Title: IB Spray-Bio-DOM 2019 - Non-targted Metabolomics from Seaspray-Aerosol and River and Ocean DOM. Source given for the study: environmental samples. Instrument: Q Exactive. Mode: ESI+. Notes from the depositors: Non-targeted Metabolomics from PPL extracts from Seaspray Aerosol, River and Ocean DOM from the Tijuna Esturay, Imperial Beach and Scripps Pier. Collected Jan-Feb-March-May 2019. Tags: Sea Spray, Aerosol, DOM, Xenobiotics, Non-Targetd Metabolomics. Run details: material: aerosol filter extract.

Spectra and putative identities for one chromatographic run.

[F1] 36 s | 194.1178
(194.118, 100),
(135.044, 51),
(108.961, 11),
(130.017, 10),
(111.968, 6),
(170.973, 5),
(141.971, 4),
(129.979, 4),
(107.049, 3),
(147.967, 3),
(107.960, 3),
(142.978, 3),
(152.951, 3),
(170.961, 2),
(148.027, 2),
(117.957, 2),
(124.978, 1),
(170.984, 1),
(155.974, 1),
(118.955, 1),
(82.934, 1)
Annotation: Ion formula C11H16NO2+; adduct and structure open. (p = 0.96).
Annotated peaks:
- m/z 107.049 C7H7O+
- m/z 135.044 C8H7O2+
- m/z 194.118 C11H16NO2+ precursor
Ranked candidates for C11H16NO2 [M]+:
- (4-carboxyphenyl)methyl-trimethylazanium, C[N+](C)(C)Cc1ccc(C(=O)O)cc1 0.30
- none of these 0.70

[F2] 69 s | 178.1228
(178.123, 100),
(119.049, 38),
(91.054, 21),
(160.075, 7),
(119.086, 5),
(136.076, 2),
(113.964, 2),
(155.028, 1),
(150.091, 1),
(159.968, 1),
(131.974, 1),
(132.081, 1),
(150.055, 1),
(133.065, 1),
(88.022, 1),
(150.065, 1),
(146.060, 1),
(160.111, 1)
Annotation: Ion formula C11H16NO+; adduct and structure open. (p = 1.00).
Annotated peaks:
- m/z 91.054 C7H7+
- m/z 119.049 C8H7O+
- m/z 119.086 C9H11+
- m/z 136.076 C8H10NO+
- m/z 178.123 C11H16NO+ precursor

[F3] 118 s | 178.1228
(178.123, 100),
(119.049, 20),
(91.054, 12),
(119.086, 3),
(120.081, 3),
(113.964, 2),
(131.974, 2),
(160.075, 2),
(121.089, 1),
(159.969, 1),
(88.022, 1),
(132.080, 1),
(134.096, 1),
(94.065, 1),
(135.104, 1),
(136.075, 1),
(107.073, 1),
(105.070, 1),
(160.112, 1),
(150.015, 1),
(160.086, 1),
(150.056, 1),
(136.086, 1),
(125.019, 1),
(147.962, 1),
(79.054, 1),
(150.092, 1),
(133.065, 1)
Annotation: Ion formula C11H16NO+; adduct and structure open. (p = 1.00).
Annotated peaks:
- m/z 91.054 C7H7+
- m/z 94.065 C6H8N+
- m/z 119.049 C8H7O+
- m/z 119.086 C9H11+
- m/z 120.081 C8H10N+
- m/z 132.080 C9H10N+
- m/z 134.096 C9H12N+
- m/z 136.075 C8H10NO+
- m/z 178.123 C11H16NO+ precursor
Ranked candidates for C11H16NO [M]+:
- trimethyl(phenacyl)azanium, C[N+](C)(C)CC(=O)c1ccccc1 0.15
- (2-formylphenyl)methyl-trimethylazanium, C[N+](C)(C)Cc1ccccc1C=O 0.05
- none of these 0.80

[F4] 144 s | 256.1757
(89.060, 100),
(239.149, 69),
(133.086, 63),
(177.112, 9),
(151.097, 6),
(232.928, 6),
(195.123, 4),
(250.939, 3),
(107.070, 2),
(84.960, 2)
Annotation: [M+NH4]+ of C10H22O6: pentaethylene glycol, OCCOCCOCCOCCOCCO. (p = 0.91).
Annotated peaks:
- m/z 89.060 C4H9O2+
- m/z 133.086 C6H13O3+
- m/z 151.097 C6H15O4+
- m/z 177.112 C8H17O4+
- m/z 195.123 C8H19O5+
- m/z 239.149 C10H23O6+
Ranked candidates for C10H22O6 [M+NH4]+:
- pentaethylene glycol, OCCOCCOCCOCCOCCO 0.91
- none of these 0.09

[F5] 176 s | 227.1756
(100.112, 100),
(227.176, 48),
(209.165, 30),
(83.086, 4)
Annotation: Ion formula C12H23N2O2+; adduct and structure open. (p = 1.00).
Annotated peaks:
- m/z 83.086 C6H11+
- m/z 100.112 C6H14N+
- m/z 209.165 C12H21N2O+
- m/z 227.176 C12H23N2O2+ precursor

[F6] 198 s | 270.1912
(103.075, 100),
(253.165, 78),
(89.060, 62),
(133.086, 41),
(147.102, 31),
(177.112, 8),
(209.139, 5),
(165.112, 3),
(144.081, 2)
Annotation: [M+NH4]+ of C11H24O6: 2,5,8,11,14-Pentaoxahexadecan-16-ol, COCCOCCOCCOCCOCCO. (p = 0.95).
Annotated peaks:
- m/z 89.060 C4H9O2+
- m/z 103.075 C5H11O2+
- m/z 133.086 C6H13O3+
- m/z 147.102 C7H15O3+
- m/z 177.112 C8H17O4+
- m/z 209.139 C9H21O5+
- m/z 253.165 C11H25O6+
Ranked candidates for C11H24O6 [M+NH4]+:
- 2,5,8,11,14-Pentaoxahexadecan-16-ol, COCCOCCOCCOCCOCCO 0.95
- none of these 0.05

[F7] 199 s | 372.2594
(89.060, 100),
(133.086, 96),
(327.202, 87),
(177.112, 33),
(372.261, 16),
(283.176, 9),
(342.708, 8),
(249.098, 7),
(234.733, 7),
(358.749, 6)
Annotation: Likely formula C16H34O8 ([M+NH4]+, ion C16H38NO8+). (p = 0.94).
Annotated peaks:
- m/z 89.060 C4H9O2+
- m/z 133.086 C6H13O3+
- m/z 177.112 C8H17O4+
- m/z 283.176 C12H27O7+
- m/z 327.202 C14H31O8+
- m/z 372.261 C16H38NO8+ precursor
Ranked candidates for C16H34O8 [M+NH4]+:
- CCOCCOCCOCCOCCOCCOCCOCCO 0.20
- none of these 0.80

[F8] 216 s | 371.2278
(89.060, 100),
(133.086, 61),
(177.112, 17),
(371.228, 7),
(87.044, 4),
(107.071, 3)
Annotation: Ion formula C16H35O9+; adduct and structure open. (p = 0.99).
Annotated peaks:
- m/z 89.060 C4H9O2+
- m/z 133.086 C6H13O3+
- m/z 177.112 C8H17O4+
- m/z 371.228 C16H35O9+ precursor

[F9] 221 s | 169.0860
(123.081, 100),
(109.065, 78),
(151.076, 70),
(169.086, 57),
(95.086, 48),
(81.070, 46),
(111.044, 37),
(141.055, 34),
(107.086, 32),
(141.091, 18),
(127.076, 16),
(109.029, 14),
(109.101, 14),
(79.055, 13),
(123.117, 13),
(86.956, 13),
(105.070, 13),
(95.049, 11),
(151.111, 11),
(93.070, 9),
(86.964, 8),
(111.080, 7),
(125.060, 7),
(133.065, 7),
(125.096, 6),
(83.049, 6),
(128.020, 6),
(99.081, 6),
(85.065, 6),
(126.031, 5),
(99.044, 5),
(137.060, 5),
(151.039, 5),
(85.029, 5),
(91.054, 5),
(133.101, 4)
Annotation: Ion formula C9H13O3+; adduct and structure open. (p = 1.00).
Annotated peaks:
- m/z 79.055 C6H7+
- m/z 81.070 C6H9+
- m/z 83.049 C5H7O+
- m/z 85.029 C4H5O2+
- m/z 85.065 C5H9O+
- m/z 91.054 C7H7+
- m/z 93.070 C7H9+
- m/z 95.049 C6H7O+
- m/z 95.086 C7H11+
- m/z 99.044 C5H7O2+
- m/z 99.081 C6H11O+
- m/z 105.070 C8H9+
- m/z 107.086 C8H11+
- m/z 109.029 C6H5O2+
- m/z 109.065 C7H9O+
- m/z 111.044 C6H7O2+
- m/z 111.080 C7H11O+
- m/z 123.081 C8H11O+
- m/z 125.060 C7H9O2+
- m/z 125.096 C8H13O+
- m/z 127.076 C7H11O2+
- m/z 133.065 C9H9O+
- m/z 137.060 C8H9O2+
- m/z 141.055 C7H9O3+
- m/z 141.091 C8H13O2+
- m/z 151.076 C9H11O2+
- m/z 169.086 C9H13O3+ precursor
Ranked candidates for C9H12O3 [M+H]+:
- 3-methyl-2-(3-oxobutyl)-2H-furan-5-one, CC(=O)CCC1OC(=O)C=C1C 0.16
- Epoxyoxophorone, CC1(C)CC(=O)C2OC2(C)C1=O 0.04
- 2-(3-oxobutyl)cyclopentane-1,3-dione, CC(=O)CCC1C(=O)CCC1=O 0.03
- CC(=O)CCC1=C(C)COC1=O (in silico) 0.03
- none of these 0.74

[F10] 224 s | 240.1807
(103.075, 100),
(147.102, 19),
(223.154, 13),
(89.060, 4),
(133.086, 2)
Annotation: [M+NH4]+ of C10H22O5: Tetraglyme, COCCOCCOCCOCCOC. Likely class: Organooxygen compounds. (p = 0.97).
Annotated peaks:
- m/z 103.075 C5H11O2+
- m/z 147.102 C7H15O3+
- m/z 223.154 C10H23O5+
Ranked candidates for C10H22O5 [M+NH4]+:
- Tetraglyme, COCCOCCOCCOCCOC 0.97
- none of these 0.03

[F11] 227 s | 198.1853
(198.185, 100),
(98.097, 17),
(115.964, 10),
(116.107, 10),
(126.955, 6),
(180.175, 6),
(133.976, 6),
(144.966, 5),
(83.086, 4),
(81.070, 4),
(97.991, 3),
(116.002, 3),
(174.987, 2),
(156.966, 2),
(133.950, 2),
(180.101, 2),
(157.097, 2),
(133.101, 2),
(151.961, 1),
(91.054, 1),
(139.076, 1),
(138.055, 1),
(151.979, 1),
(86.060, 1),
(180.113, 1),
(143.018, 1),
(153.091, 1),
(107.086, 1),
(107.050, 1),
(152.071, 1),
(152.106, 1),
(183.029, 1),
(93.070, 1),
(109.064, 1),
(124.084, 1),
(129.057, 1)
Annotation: Likely formula C12H23NO ([M+H]+, ion C12H24NO+). (p = 0.91).
Annotated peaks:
- m/z 81.070 C6H9+
- m/z 83.086 C6H11+
- m/z 86.060 C4H8NO+
- m/z 91.054 C7H7+
- m/z 93.070 C7H9+
- m/z 98.097 C6H12N+
- m/z 107.086 C8H11+
- m/z 116.107 C6H14NO+
- m/z 180.175 C12H22N+
- m/z 198.185 C12H24NO+ precursor
Ranked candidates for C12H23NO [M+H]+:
- 2-(cyclohexylamino)cyclohexan-1-ol, OC1CCCCC1NC1CCCCC1 0.32
- none of these 0.68

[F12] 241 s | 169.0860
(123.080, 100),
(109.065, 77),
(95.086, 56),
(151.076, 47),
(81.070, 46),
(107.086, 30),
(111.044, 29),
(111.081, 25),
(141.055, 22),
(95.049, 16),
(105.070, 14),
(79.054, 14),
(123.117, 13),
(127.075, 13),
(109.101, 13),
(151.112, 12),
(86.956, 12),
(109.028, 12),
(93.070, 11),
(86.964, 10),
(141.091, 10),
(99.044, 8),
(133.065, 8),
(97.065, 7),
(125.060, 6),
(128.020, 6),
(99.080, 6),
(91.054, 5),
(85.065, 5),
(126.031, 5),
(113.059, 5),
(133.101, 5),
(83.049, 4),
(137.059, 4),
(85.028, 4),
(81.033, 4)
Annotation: Ion formula C9H13O3+; adduct and structure open. (p = 1.00).
Annotated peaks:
- m/z 79.054 C6H7+
- m/z 81.070 C6H9+
- m/z 83.049 C5H7O+
- m/z 85.065 C5H9O+
- m/z 91.054 C7H7+
- m/z 93.070 C7H9+
- m/z 95.049 C6H7O+
- m/z 95.086 C7H11+
- m/z 97.065 C6H9O+
- m/z 99.044 C5H7O2+
- m/z 99.080 C6H11O+
- m/z 105.070 C8H9+
- m/z 107.086 C8H11+
- m/z 109.028 C6H5O2+
- m/z 109.065 C7H9O+
- m/z 111.044 C6H7O2+
- m/z 111.081 C7H11O+
- m/z 113.059 C6H9O2+
- m/z 123.080 C8H11O+
- m/z 125.060 C7H9O2+
- m/z 127.075 C7H11O2+
- m/z 133.065 C9H9O+
- m/z 141.055 C7H9O3+
- m/z 141.091 C8H13O2+
- m/z 151.076 C9H11O2+
Ranked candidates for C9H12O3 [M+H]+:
- 3-methyl-2-(3-oxobutyl)-2H-furan-5-one, CC(=O)CCC1OC(=O)C=C1C 0.16
- Epoxyoxophorone, CC1(C)CC(=O)C2OC2(C)C1=O 0.04
- 2-(3-oxobutyl)cyclopentane-1,3-dione, CC(=O)CCC1C(=O)CCC1=O 0.03
- CC(=O)CCC1=C(C)COC1=O (in silico) 0.03
- none of these 0.74

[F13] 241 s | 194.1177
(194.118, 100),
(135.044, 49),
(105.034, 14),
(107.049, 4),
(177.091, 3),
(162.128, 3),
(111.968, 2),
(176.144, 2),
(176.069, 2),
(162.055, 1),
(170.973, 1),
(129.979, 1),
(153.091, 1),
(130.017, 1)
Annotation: Ion formula C11H16NO2+; adduct and structure open. (p = 1.00).
Annotated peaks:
- m/z 105.034 C7H5O+
- m/z 107.049 C7H7O+
- m/z 135.044 C8H7O2+
- m/z 177.091 C11H13O2+
- m/z 194.118 C11H16NO2+ precursor

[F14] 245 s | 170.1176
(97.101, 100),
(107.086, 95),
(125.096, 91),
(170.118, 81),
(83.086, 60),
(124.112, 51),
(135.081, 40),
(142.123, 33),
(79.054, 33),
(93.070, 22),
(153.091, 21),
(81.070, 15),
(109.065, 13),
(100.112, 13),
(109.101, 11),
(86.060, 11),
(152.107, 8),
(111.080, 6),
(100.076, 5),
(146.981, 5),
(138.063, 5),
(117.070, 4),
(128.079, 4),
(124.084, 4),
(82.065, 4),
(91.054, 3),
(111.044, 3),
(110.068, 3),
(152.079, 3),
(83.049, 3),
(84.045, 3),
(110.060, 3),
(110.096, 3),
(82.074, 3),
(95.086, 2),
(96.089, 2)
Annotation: Ion formula C9H16NO2+; adduct and structure open. (p = 1.00).
Annotated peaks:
- m/z 79.054 C6H7+
- m/z 81.070 C6H9+
- m/z 83.086 C6H11+
- m/z 86.060 C4H8NO+
- m/z 93.070 C7H9+
- m/z 97.101 C7H13+
- m/z 100.076 C5H10NO+
- m/z 100.112 C6H14N+
- m/z 107.086 C8H11+
- m/z 109.065 C7H9O+
- m/z 109.101 C8H13+
- m/z 111.080 C7H11O+
- m/z 117.070 C9H9+
- m/z 124.112 C8H14N+
- m/z 125.096 C8H13O+
- m/z 135.081 C9H11O+
- m/z 142.123 C8H16NO+
- m/z 152.107 C9H14NO+
- m/z 153.091 C9H13O2+
- m/z 170.118 C9H16NO2+ precursor

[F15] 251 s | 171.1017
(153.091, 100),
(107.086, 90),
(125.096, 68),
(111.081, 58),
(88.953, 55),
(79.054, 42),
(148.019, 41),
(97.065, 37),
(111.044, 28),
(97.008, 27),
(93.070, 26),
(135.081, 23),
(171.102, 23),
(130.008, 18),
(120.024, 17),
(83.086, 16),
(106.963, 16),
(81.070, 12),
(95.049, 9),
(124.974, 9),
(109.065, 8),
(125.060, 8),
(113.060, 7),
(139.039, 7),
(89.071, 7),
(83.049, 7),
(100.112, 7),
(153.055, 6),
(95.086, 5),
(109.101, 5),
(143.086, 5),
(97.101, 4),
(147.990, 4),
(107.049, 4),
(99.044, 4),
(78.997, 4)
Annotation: Ion formula C9H15O3+; adduct and structure open. (p = 1.00).
Annotated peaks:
- m/z 79.054 C6H7+
- m/z 81.070 C6H9+
- m/z 83.049 C5H7O+
- m/z 83.086 C6H11+
- m/z 93.070 C7H9+
- m/z 95.049 C6H7O+
- m/z 95.086 C7H11+
- m/z 97.065 C6H9O+
- m/z 97.101 C7H13+
- m/z 107.086 C8H11+
- m/z 109.065 C7H9O+
- m/z 109.101 C8H13+
- m/z 111.044 C6H7O2+
- m/z 111.081 C7H11O+
- m/z 113.060 C6H9O2+
- m/z 125.060 C7H9O2+
- m/z 125.096 C8H13O+
- m/z 135.081 C9H11O+
- m/z 153.091 C9H13O2+
- m/z 171.102 C9H15O3+ precursor

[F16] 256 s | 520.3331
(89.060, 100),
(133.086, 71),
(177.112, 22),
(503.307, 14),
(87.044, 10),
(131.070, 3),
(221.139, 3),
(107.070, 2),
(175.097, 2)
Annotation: Level 2: undecaethylene glycol | C22H46O12 | [M+NH4]+ | C(COCCOCCOCCOCCOCCO)OCCOCCOCCOCCOCCO.
Annotated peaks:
- m/z 87.044 C4H7O2+
- m/z 89.060 C4H9O2+
- m/z 131.070 C6H11O3+
- m/z 133.086 C6H13O3+
- m/z 175.097 C8H15O4+
- m/z 177.112 C8H17O4+
- m/z 221.139 C10H21O5+
- m/z 503.307 C22H47O12+

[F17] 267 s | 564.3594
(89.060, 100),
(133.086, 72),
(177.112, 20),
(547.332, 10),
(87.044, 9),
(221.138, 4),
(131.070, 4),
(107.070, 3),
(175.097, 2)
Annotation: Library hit: dodecaethylene glycol; C24H50O13; [M+NH4]+; O(CCOCCOCCOCCO)CCOCCOCCOCCOCCOCCOCCOCCO.
Annotated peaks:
- m/z 87.044 C4H7O2+
- m/z 89.060 C4H9O2+
- m/z 131.070 C6H11O3+
- m/z 133.086 C6H13O3+
- m/z 175.097 C8H15O4+
- m/z 177.112 C8H17O4+
- m/z 221.138 C10H21O5+
- m/z 547.332 C24H51O13+

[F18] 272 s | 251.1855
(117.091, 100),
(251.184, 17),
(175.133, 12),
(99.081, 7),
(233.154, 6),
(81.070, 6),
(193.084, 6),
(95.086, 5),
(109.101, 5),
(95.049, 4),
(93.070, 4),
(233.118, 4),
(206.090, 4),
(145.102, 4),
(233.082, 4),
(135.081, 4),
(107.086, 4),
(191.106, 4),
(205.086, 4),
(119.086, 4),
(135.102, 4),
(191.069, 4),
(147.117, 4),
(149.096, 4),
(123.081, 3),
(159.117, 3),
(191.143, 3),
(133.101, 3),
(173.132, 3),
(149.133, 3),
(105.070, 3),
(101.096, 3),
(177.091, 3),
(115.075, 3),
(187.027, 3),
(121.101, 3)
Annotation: Likely formula C12H26O5 ([M+H]+, ion C12H27O5+). Likely class: Organooxygen compounds. (p = 0.96).
Annotated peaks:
- m/z 81.070 C6H9+
- m/z 93.070 C7H9+
- m/z 95.049 C6H7O+
- m/z 95.086 C7H11+
- m/z 99.081 C6H11O+
- m/z 107.086 C8H11+
- m/z 109.101 C8H13+
- m/z 117.091 C6H13O2+
- m/z 119.086 C9H11+
- m/z 135.081 C9H11O+
- m/z 175.133 C9H19O3+
- m/z 251.184 C12H27O5+ precursor
Ranked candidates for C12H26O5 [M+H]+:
- Tetrapropylene glycol, CC(O)COC(C)COC(C)COC(C)CO 0.16
- 3-[3-[3-(3-hydroxypropoxy)propoxy]propoxy]propan-1-ol, OCCCOCCCOCCCOCCCO 0.07
- CC(O)COC(C)COCC(C)OCC(C)O 0.06
- CC(O)COCC(C)OC(C)COCC(C)O 0.04
- none of these 0.67
